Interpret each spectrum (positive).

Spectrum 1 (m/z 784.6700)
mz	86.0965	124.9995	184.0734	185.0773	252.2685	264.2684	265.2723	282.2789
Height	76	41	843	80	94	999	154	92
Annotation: Main product ions: 282.2789 C18H36NO+, 264.2684 C18H34N+, 252.2685 C17H34N+. HexCer 18:1;O2/22:0, C46H89NO8, [M+H]+; hexosylceramide by its class-specific fragments. Retention time: 338 s.

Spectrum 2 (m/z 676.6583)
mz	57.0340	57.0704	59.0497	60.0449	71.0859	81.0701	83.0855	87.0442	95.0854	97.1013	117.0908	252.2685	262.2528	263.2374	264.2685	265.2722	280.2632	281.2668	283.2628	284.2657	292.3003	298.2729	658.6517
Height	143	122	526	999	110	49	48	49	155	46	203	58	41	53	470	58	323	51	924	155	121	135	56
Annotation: Fragment formulas: 283.2628 C18H35O2+, 60.0449 C2H6NO+, 59.0497 C3H7O+. Lipid: Cer 18:1;O2/26:1 (C44H85NO3, [M+H]+). Retention time: 340 s.

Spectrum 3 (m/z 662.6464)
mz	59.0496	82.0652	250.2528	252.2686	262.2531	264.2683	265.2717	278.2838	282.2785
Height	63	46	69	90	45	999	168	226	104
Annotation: Fragment formulas: 282.2785 C18H36NO+, 278.2838 C19H36N+, 264.2683 C18H34N+. Head-group and chain ions give ceramide: Cer 18:1;O2/25:1, C43H83NO3, [M+H]+. Retention time: 348 s.

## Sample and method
Sample origin: Homo sapiens
MS platform: Q Exactive
Sample: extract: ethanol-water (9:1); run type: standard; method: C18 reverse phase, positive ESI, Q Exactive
